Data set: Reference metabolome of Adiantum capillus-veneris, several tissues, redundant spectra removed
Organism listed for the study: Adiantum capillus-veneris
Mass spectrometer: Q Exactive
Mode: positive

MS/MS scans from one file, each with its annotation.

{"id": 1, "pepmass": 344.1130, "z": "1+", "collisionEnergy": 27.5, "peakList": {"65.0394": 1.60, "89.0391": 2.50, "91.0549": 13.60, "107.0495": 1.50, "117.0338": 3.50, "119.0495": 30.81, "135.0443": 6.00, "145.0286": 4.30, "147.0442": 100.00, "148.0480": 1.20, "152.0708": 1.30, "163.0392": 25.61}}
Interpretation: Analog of 3-(3,4-dihydroxyphenyl)-2-[[(E)-3-(3,4-dihydroxyphenyl)prop-2-enoyl]amino]propanoic acid (O=C(CCc1ccc(O)c(O)c1)N=C(Cc1ccc(O)c(O)c1)C(=O)O); mass difference -15.9949, -O. So [M+H]+ of C18H17NO6. Probably one oxygen fewer (a deoxy form); the site is not known. The scaffold is a hypothesis.
Peaks:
- 89.0391 = C7H5+
- 91.0549 = C7H7+
- 107.0495 = C7H7O+
- 117.0338 = C8H5O+
- 119.0495 = C8H7O+
- 135.0443 = C8H7O2+
- 145.0286 = C9H5O2+
- 147.0442 = C9H7O2+
- 152.0708 = C8H10NO2+
- 163.0392 = C9H7O3+

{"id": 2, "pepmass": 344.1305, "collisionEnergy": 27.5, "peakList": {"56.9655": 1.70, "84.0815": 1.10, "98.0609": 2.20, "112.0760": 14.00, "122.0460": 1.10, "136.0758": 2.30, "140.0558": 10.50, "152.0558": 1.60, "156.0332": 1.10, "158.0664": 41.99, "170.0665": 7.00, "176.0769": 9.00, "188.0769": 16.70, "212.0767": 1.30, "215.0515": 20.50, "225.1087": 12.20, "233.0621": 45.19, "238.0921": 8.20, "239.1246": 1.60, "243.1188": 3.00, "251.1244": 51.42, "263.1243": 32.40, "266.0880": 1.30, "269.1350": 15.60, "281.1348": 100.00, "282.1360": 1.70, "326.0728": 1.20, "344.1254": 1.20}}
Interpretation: No confident match or formula.

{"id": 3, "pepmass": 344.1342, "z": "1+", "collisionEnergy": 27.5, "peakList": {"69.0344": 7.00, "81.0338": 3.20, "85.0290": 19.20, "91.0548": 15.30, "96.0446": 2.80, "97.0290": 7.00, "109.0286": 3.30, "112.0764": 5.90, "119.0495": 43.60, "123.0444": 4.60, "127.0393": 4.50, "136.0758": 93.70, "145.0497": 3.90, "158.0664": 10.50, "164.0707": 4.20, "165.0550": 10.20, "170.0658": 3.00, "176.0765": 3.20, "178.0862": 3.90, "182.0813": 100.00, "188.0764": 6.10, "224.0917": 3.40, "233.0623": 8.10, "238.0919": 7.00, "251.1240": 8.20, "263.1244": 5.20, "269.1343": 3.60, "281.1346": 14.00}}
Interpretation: Ion formula C15H22NO8+; adduct and structure open. Class: Carboxylic acids and derivatives.
Peaks:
- 69.0344 = C4H5O+
- 85.0290 = C4H5O2+
- 91.0548 = C7H7+
- 97.0290 = C5H5O2+
- 112.0764 = C6H10NO+
- 119.0495 = C8H7O+
- 123.0444 = C7H7O2+
- 127.0393 = C6H7O3+
- 136.0758 = C8H10NO+
- 164.0707 = C9H10NO2+
- 165.0550 = C9H9O3+
- 182.0813 = C9H12NO3+
- 238.0919 = C8H16NO7+

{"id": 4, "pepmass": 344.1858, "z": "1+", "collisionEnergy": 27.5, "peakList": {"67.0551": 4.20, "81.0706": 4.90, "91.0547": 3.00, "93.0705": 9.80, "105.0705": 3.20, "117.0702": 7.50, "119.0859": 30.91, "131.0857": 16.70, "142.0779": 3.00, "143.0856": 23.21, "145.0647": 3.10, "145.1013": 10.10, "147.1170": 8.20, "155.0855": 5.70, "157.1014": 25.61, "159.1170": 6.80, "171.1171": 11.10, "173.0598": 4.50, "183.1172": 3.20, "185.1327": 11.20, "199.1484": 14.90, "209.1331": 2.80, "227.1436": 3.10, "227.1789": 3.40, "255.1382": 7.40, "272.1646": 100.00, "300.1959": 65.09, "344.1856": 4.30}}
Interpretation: Ion formula C20H26NO4+; adduct and structure open.
Peaks:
- 67.0551 = C5H7+
- 81.0706 = C6H9+
- 93.0705 = C7H9+
- 117.0702 = C9H9+
- 119.0859 = C9H11+
- 131.0857 = C10H11+
- 143.0856 = C11H11+
- 145.1013 = C11H13+
- 147.1170 = C11H15+
- 155.0855 = C12H11+
- 157.1014 = C12H13+
- 159.1170 = C12H15+
- 171.1171 = C13H15+
- 173.0598 = C11H9O2+
- 185.1327 = C14H17+
- 199.1484 = C15H19+
- 255.1382 = C17H19O2+
- 272.1646 = C17H22NO2+
- 300.1959 = C19H26NO2+
- 344.1856 = C20H26NO4+ (precursor)

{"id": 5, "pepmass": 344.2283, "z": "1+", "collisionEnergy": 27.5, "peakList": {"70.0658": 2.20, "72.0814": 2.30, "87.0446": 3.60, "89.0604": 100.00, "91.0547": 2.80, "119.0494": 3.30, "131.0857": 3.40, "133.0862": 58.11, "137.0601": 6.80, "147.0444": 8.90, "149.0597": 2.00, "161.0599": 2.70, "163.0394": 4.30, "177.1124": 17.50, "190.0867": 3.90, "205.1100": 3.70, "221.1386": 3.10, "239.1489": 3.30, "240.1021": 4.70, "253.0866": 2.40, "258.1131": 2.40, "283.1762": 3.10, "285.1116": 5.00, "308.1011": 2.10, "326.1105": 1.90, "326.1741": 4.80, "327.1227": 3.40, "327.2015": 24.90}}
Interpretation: C14H30O8, seen as [M+NH4]+; assigned to heptaethylene glycol, OCCOCCOCCOCCOCCOCCOCCO. Class: Organooxygen compounds.
Peaks:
- 89.0604 = C4H9O2+
- 133.0862 = C6H13O3+
- 137.0601 = C8H9O2+
- 147.0444 = C9H7O2+
- 177.1124 = C8H17O4+
- 327.2015 = C14H31O8+
Ranked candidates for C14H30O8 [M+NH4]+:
- 92% heptaethylene glycol, OCCOCCOCCOCCOCCOCCOCCO
- 8% something else

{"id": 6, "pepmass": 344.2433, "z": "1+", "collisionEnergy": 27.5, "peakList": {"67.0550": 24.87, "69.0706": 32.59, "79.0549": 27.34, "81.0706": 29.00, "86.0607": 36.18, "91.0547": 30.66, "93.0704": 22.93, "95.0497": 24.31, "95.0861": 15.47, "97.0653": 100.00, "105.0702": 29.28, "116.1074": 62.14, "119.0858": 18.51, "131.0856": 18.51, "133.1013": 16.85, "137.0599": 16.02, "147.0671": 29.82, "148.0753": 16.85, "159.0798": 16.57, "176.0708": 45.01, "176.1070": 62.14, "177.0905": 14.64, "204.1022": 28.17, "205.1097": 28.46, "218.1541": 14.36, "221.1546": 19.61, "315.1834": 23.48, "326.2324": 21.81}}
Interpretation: Ion formula C18H34NO5+; adduct and structure open.
Peaks:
- 67.0550 = C5H7+
- 69.0706 = C5H9+
- 79.0549 = C6H7+
- 81.0706 = C6H9+
- 86.0607 = C4H8NO+
- 91.0547 = C7H7+
- 93.0704 = C7H9+
- 95.0497 = C6H7O+
- 95.0861 = C7H11+
- 97.0653 = C6H9O+
- 105.0702 = C8H9+
- 116.1074 = C6H14NO+
- 119.0858 = C9H11+
- 131.0856 = C10H11+
- 133.1013 = C10H13+
- 137.0599 = C8H9O2+
- 148.0753 = C9H10NO+
- 159.0798 = C11H11O+
- 176.0708 = C10H10NO2+
- 176.1070 = C11H14NO+
- 177.0905 = C11H13O2+
- 326.2324 = C18H32NO4+

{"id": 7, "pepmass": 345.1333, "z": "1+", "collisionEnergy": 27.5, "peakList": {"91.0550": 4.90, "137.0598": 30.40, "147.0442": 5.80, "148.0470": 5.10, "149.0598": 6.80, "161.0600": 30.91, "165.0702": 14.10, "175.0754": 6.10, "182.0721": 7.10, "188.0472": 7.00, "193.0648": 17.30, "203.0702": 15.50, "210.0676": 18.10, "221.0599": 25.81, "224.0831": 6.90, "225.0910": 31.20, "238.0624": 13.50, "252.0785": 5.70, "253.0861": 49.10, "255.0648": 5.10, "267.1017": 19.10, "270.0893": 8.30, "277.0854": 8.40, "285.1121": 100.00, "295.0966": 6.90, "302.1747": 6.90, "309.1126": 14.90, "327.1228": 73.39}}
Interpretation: C19H21O6+; most likely C19H20O6 as [M+H]+. No structure assigned.
Peaks:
- 91.0550 = C7H7+
- 137.0598 = C8H9O2+
- 147.0442 = C9H7O2+
- 149.0598 = C9H9O2+
- 161.0600 = C10H9O2+
- 165.0702 = C13H9+
- 175.0754 = C11H11O2+
- 193.0648 = C14H9O+
- 203.0702 = C12H11O3+
- 210.0676 = C14H10O2+•
- 225.0910 = C15H13O2+
- 238.0624 = C15H10O3+•
- 253.0861 = C16H13O3+
- 267.1017 = C17H15O3+
- 285.1121 = C17H17O4+
- 295.0966 = C18H15O4+
- 309.1126 = C19H17O4+
- 327.1228 = C19H19O5+

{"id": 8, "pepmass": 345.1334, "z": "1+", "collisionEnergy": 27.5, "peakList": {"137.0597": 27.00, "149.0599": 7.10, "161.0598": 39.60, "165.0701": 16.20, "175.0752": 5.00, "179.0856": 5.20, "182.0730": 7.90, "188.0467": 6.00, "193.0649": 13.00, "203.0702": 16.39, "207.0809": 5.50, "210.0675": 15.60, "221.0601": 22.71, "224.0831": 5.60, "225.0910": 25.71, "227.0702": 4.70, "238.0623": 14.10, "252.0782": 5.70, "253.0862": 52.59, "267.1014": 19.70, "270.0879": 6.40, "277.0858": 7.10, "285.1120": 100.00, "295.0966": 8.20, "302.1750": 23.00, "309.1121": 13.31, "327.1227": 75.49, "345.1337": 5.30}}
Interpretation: C19H21O6+; most likely C19H20O6 as [M+H]+. No structure assigned.
Peaks:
- 137.0597 = C8H9O2+
- 149.0599 = C9H9O2+
- 161.0598 = C10H9O2+
- 165.0701 = C13H9+
- 175.0752 = C11H11O2+
- 179.0856 = C14H11+
- 193.0649 = C14H9O+
- 203.0702 = C12H11O3+
- 207.0809 = C15H11O+
- 210.0675 = C14H10O2+•
- 225.0910 = C15H13O2+
- 227.0702 = C14H11O3+
- 238.0623 = C15H10O3+•
- 253.0862 = C16H13O3+
- 267.1014 = C17H15O3+
- 277.0858 = C18H13O3+
- 285.1120 = C17H17O4+
- 295.0966 = C18H15O4+
- 309.1121 = C19H17O4+
- 327.1227 = C19H19O5+
- 345.1337 = C19H21O6+ (precursor)

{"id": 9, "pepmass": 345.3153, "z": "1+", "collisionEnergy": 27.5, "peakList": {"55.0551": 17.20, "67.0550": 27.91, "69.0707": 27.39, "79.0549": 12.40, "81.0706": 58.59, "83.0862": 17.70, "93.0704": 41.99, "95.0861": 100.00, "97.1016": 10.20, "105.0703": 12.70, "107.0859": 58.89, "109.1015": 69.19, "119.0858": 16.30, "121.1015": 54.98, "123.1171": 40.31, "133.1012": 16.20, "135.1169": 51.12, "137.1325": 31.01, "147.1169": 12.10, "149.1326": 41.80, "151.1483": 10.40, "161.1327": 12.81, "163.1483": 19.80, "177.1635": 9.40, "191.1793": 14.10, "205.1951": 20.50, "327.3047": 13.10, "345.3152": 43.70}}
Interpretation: Ion formula C24H41O+; adduct and structure open.
Peaks:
- 55.0551 = C4H7+
- 67.0550 = C5H7+
- 69.0707 = C5H9+
- 79.0549 = C6H7+
- 81.0706 = C6H9+
- 83.0862 = C6H11+
- 93.0704 = C7H9+
- 95.0861 = C7H11+
- 97.1016 = C7H13+
- 105.0703 = C8H9+
- 107.0859 = C8H11+
- 109.1015 = C8H13+
- 119.0858 = C9H11+
- 121.1015 = C9H13+
- 123.1171 = C9H15+
- 133.1012 = C10H13+
- 135.1169 = C10H15+
- 137.1325 = C10H17+
- 147.1169 = C11H15+
- 149.1326 = C11H17+
- 151.1483 = C11H19+
- 161.1327 = C12H17+
- 163.1483 = C12H19+
- 177.1635 = C13H21+
- 191.1793 = C14H23+
- 205.1951 = C15H25+
- 327.3047 = C24H39+
- 345.3152 = C24H41O+ (precursor)

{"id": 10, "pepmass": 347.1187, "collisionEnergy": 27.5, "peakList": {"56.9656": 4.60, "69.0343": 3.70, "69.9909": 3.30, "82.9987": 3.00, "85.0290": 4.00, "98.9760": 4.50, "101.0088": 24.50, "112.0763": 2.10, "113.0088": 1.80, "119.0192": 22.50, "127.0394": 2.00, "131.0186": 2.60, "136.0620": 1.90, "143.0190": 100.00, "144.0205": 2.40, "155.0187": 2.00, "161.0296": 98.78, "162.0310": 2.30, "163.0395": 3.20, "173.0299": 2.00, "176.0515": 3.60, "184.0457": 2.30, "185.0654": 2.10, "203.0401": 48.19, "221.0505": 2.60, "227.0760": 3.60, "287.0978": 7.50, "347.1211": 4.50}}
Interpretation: No annotation.

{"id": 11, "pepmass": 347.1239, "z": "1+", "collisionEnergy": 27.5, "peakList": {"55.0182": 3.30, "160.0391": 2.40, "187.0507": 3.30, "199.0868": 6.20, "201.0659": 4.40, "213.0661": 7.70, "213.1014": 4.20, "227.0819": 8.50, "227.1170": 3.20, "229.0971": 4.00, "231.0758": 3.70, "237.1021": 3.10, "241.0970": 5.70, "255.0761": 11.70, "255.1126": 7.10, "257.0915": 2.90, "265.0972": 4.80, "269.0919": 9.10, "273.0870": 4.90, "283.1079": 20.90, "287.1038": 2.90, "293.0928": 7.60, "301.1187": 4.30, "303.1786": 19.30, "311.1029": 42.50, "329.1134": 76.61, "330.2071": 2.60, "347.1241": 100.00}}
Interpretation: C17H19N2O6+; most likely C17H18N2O6 as [M+H]+. No structure assigned.
Peaks:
- 55.0182 = C3H3O+
- 187.0507 = C10H7N2O2+
- 199.0868 = C12H11N2O+
- 201.0659 = C11H9N2O2+
- 213.0661 = C12H9N2O2+
- 227.0819 = C13H11N2O2+
- 229.0971 = C13H13N2O2+
- 237.1021 = C15H13N2O+
- 241.0970 = C14H13N2O2+
- 255.0761 = C14H11N2O3+
- 255.1126 = C15H15N2O2+
- 265.0972 = C16H13N2O2+
- 269.0919 = C15H13N2O3+
- 273.0870 = C14H13N2O4+
- 283.1079 = C16H15N2O3+
- 293.0928 = C17H13N2O3+
- 301.1187 = C16H17N2O4+
- 311.1029 = C17H15N2O4+
- 329.1134 = C17H17N2O5+
- 347.1241 = C17H19N2O6+ (precursor)
Ranked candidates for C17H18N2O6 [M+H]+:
- 20% O=Cc1cc(CCC(=O)O)c(Cc2[nH]c(C=O)cc2CCC(=O)O)[nH]1
- 80% something else

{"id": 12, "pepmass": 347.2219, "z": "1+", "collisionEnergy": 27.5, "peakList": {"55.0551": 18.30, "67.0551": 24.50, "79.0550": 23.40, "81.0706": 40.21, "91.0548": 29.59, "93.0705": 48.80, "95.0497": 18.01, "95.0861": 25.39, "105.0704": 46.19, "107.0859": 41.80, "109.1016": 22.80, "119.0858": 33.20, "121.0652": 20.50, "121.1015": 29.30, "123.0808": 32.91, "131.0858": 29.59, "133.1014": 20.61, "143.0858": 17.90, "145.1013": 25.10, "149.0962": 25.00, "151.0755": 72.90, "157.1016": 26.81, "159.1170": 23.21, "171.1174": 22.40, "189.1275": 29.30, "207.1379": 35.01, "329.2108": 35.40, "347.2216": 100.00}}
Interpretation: Ion formula C21H31O4+; adduct and structure open.
Peaks:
- 55.0551 = C4H7+
- 67.0551 = C5H7+
- 79.0550 = C6H7+
- 81.0706 = C6H9+
- 91.0548 = C7H7+
- 93.0705 = C7H9+
- 95.0497 = C6H7O+
- 95.0861 = C7H11+
- 105.0704 = C8H9+
- 107.0859 = C8H11+
- 109.1016 = C8H13+
- 119.0858 = C9H11+
- 121.0652 = C8H9O+
- 121.1015 = C9H13+
- 123.0808 = C8H11O+
- 131.0858 = C10H11+
- 133.1014 = C10H13+
- 143.0858 = C11H11+
- 145.1013 = C11H13+
- 149.0962 = C10H13O+
- 151.0755 = C9H11O2+
- 157.1016 = C12H13+
- 159.1170 = C12H15+
- 171.1174 = C13H15+
- 189.1275 = C13H17O+
- 207.1379 = C13H19O2+
- 347.2216 = C21H31O4+ (precursor)

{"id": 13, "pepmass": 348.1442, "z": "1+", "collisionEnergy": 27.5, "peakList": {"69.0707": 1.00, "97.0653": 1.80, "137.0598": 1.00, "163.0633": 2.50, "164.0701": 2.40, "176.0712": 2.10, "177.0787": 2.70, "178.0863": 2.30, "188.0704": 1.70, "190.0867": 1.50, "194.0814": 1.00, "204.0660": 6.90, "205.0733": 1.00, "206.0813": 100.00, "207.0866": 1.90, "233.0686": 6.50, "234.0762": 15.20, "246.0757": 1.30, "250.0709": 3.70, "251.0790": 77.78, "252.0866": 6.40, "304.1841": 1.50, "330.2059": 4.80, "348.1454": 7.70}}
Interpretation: Ion formula C18H22NO6+; adduct and structure open.
Peaks:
- 204.0660 = C11H10NO3+
- 206.0813 = C11H12NO3+
- 234.0762 = C12H12NO4+
- 251.0790 = C12H13NO5+•
- 252.0866 = C12H14NO5+
- 348.1454 = C18H22NO6+ (precursor)

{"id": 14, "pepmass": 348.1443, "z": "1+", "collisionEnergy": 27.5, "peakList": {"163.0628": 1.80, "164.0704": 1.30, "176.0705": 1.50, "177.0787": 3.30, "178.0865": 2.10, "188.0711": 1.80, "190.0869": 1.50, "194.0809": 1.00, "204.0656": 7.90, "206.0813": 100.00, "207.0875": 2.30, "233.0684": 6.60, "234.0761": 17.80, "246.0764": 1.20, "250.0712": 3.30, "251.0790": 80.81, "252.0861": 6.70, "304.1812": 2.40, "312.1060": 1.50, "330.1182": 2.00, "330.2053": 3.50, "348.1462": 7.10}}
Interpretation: Ion formula C18H22NO6+; adduct and structure open.
Peaks:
- 204.0656 = C11H10NO3+
- 206.0813 = C11H12NO3+
- 234.0761 = C12H12NO4+
- 251.0790 = C12H13NO5+•
- 348.1462 = C18H22NO6+ (precursor)

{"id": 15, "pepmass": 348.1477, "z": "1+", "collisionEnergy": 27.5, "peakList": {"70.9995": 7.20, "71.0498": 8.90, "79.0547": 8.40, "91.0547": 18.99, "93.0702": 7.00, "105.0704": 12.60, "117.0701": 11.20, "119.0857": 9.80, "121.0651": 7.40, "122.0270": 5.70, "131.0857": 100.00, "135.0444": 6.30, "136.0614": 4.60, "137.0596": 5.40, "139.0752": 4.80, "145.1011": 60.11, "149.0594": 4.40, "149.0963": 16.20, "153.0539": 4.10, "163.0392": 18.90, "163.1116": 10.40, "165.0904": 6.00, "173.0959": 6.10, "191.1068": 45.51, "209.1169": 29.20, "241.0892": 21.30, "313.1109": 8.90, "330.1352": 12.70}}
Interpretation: Ion formula C15H26NO6S+; adduct and structure open.
Peaks:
- 71.0498 = C4H7O+
- 79.0547 = C6H7+
- 91.0547 = C7H7+
- 93.0702 = C7H9+
- 105.0704 = C8H9+
- 117.0701 = C9H9+
- 119.0857 = C9H11+
- 121.0651 = C8H9O+
- 122.0270 = C3H8NO2S+
- 131.0857 = C10H11+
- 135.0444 = C8H7O2+
- 136.0614 = C4H10NO4+
- 137.0596 = C8H9O2+
- 139.0752 = C8H11O2+
- 145.1011 = C11H13+
- 149.0594 = C9H9O2+
- 149.0963 = C10H13O+
- 163.0392 = C9H7O3+
- 163.1116 = C11H15O+
- 165.0904 = C10H13O2+
- 173.0959 = C12H13O+
- 191.1068 = C12H15O2+
- 209.1169 = C12H17O3+
- 241.0892 = C12H17O3S+
- 313.1109 = C15H21O5S+

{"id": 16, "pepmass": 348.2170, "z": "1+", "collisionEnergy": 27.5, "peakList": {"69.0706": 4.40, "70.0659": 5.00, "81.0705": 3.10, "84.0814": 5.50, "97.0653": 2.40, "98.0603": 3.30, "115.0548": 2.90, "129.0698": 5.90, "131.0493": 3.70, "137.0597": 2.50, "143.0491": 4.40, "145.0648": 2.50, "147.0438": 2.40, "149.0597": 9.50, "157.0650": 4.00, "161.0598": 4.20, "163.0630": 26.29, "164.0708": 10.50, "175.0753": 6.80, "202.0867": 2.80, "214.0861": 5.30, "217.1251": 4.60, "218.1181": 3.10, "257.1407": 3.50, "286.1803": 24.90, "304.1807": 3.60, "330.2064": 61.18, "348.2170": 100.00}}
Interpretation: C20H30NO4+; most likely C20H29NO4 as [M+H]+. No structure assigned.
Peaks:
- 69.0706 = C5H9+
- 70.0659 = C4H8N+
- 81.0705 = C6H9+
- 84.0814 = C5H10N+
- 98.0603 = C5H8NO+
- 115.0548 = C9H7+
- 129.0698 = C10H9+
- 131.0493 = C9H7O+
- 137.0597 = C8H9O2+
- 143.0491 = C10H7O+
- 145.0648 = C10H9O+
- 149.0597 = C9H9O2+
- 157.0650 = C11H9O+
- 161.0598 = C10H9O2+
- 163.0630 = C9H9NO2+•
- 164.0708 = C9H10NO2+
- 175.0753 = C11H11O2+
- 202.0867 = C12H12NO2+
- 218.1181 = C13H16NO2+
- 286.1803 = C18H24NO2+
- 330.2064 = C20H28NO3+
- 348.2170 = C20H30NO4+ (precursor)

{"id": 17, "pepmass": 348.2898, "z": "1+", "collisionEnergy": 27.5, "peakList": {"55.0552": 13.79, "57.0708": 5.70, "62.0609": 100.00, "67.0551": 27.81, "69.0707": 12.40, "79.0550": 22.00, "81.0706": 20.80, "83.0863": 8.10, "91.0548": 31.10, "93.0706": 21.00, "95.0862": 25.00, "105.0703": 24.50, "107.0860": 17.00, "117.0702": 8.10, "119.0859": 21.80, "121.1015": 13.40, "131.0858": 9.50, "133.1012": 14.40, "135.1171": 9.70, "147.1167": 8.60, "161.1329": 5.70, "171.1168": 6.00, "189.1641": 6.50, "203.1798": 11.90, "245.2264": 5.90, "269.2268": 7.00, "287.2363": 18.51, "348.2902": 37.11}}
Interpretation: [M+H]+ of NAE 20:4, C22H37NO2 (rule-based lipid annotation). Double-bond position and branching are not determined.
Peaks:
- 55.0552 = C4H7+
- 57.0708 = C4H9+
- 62.0609 = C2H8NO+
- 67.0551 = C5H7+
- 69.0707 = C5H9+
- 79.0550 = C6H7+
- 81.0706 = C6H9+
- 83.0863 = C6H11+
- 91.0548 = C7H7+
- 93.0706 = C7H9+
- 95.0862 = C7H11+
- 105.0703 = C8H9+
- 107.0860 = C8H11+
- 117.0702 = C9H9+
- 119.0859 = C9H11+
- 121.1015 = C9H13+
- 131.0858 = C10H11+
- 133.1012 = C10H13+
- 135.1171 = C10H15+
- 147.1167 = C11H15+
- 161.1329 = C12H17+
- 171.1168 = C13H15+
- 189.1641 = C14H21+
- 203.1798 = C15H23+
- 245.2264 = C18H29+
- 269.2268 = C20H29+
- 348.2902 = C22H38NO2+ (precursor)

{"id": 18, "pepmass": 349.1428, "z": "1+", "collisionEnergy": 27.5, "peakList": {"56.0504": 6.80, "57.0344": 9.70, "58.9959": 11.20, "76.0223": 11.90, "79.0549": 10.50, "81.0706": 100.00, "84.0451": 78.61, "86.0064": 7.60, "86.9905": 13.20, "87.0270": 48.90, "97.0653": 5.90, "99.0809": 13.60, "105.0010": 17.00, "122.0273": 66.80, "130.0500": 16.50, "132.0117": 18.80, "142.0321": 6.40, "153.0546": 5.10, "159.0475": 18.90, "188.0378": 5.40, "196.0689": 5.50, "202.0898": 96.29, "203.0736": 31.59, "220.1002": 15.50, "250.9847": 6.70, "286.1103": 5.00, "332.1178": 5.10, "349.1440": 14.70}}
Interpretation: C14H25N2O6S+; most likely C14H24N2O6S as [M+H]+. No structure assigned. Class: Carboxylic acids and derivatives.
Peaks:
- 56.0504 = C3H6N+
- 57.0344 = C3H5O+
- 58.9959 = C2H3S+
- 76.0223 = C2H6NS+
- 79.0549 = C6H7+
- 81.0706 = C6H9+
- 84.0451 = C4H6NO+
- 86.0064 = C3H4NS+
- 86.9905 = C3H3OS+
- 87.0270 = C4H7S+
- 97.0653 = C6H9O+
- 99.0809 = C6H11O+
- 105.0010 = C3H5O2S+
- 122.0273 = C3H8NO2S+
- 130.0500 = C5H8NO3+
- 132.0117 = C4H6NO2S+
- 142.0321 = C6H8NOS+
- 153.0546 = C8H9O3+
- 159.0475 = C7H11O2S+
- 188.0378 = C7H10NO3S+
- 202.0898 = C9H16NO2S+
- 203.0736 = C9H15O3S+
- 220.1002 = C9H18NO3S+
- 332.1178 = C14H22NO6S+
- 349.1440 = C14H25N2O6S+ (precursor)

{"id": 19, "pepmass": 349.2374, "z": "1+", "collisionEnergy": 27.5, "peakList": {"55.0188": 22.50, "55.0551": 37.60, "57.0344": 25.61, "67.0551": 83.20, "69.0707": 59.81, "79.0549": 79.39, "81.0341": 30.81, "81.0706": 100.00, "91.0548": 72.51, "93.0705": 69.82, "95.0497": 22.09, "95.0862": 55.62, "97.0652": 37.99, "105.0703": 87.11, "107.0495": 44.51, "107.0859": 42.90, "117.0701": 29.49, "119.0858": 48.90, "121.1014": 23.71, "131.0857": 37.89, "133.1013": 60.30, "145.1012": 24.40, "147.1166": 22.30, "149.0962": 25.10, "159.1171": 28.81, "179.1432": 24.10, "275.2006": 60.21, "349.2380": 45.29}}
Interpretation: Ion formula C21H33O4+; adduct and structure open.
Peaks:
- 55.0188 = C3H3O+
- 55.0551 = C4H7+
- 57.0344 = C3H5O+
- 67.0551 = C5H7+
- 69.0707 = C5H9+
- 79.0549 = C6H7+
- 81.0341 = C5H5O+
- 81.0706 = C6H9+
- 91.0548 = C7H7+
- 93.0705 = C7H9+
- 95.0497 = C6H7O+
- 95.0862 = C7H11+
- 97.0652 = C6H9O+
- 105.0703 = C8H9+
- 107.0495 = C7H7O+
- 107.0859 = C8H11+
- 117.0701 = C9H9+
- 119.0858 = C9H11+
- 121.1014 = C9H13+
- 131.0857 = C10H11+
- 133.1013 = C10H13+
- 145.1012 = C11H13+
- 147.1166 = C11H15+
- 149.0962 = C10H13O+
- 159.1171 = C12H15+
- 179.1432 = C12H19O+
- 275.2006 = C18H27O2+
- 349.2380 = C21H33O4+ (precursor)
Ranked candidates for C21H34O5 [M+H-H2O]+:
- 38% CCC=CCC1C(=O)C=CC1CCCCCCCC(=O)OCC(O)CO
- 62% something else

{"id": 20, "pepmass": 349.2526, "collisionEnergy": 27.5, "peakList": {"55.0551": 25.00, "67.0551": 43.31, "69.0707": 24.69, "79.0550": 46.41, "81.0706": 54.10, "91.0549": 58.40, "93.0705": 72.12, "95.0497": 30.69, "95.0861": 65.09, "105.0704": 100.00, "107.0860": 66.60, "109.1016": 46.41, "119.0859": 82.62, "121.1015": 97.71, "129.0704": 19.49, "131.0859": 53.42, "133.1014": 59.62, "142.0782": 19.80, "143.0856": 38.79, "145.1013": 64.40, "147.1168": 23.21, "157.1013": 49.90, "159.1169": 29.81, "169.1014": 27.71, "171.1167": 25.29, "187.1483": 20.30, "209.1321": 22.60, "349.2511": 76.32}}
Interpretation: No annotation.

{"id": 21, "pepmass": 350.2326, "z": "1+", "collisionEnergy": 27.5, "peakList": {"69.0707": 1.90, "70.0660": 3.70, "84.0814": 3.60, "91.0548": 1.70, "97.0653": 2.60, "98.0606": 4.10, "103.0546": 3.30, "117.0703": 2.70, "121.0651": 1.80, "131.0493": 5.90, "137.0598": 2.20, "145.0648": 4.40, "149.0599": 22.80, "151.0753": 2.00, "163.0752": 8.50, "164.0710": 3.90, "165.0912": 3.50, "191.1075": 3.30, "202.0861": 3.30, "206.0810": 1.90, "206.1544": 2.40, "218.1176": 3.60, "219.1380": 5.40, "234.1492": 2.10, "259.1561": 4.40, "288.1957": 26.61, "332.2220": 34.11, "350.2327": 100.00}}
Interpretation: Ion formula C20H32NO4+; adduct and structure open.
Peaks:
- 69.0707 = C5H9+
- 70.0660 = C4H8N+
- 84.0814 = C5H10N+
- 91.0548 = C7H7+
- 97.0653 = C6H9O+
- 98.0606 = C5H8NO+
- 103.0546 = C8H7+
- 117.0703 = C9H9+
- 121.0651 = C8H9O+
- 131.0493 = C9H7O+
- 137.0598 = C8H9O2+
- 145.0648 = C10H9O+
- 149.0599 = C9H9O2+
- 151.0753 = C9H11O2+
- 163.0752 = C10H11O2+
- 164.0710 = C9H10NO2+
- 165.0912 = C10H13O2+
- 191.1075 = C12H15O2+
- 206.0810 = C11H12NO3+
- 206.1544 = C13H20NO+
- 218.1176 = C13H16NO2+
- 219.1380 = C14H19O2+
- 234.1492 = C14H20NO2+
- 288.1957 = C18H26NO2+
- 332.2220 = C20H30NO3+
- 350.2327 = C20H32NO4+ (precursor)

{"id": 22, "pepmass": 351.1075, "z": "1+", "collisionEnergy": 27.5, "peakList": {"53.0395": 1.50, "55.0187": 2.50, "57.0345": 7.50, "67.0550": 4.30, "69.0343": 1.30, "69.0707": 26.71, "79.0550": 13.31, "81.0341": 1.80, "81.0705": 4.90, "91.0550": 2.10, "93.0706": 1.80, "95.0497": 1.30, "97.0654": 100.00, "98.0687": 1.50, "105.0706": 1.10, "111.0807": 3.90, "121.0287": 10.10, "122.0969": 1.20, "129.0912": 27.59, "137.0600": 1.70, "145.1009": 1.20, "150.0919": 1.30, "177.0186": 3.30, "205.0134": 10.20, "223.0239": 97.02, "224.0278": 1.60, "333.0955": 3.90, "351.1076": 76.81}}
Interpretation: Ion formula C17H19O8+; adduct and structure open.
Peaks:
- 57.0345 = C3H5O+
- 67.0550 = C5H7+
- 69.0707 = C5H9+
- 79.0550 = C6H7+
- 81.0705 = C6H9+
- 97.0654 = C6H9O+
- 121.0287 = C7H5O2+
- 129.0912 = C7H13O2+
- 223.0239 = C10H7O6+
- 351.1076 = C17H19O8+ (precursor)
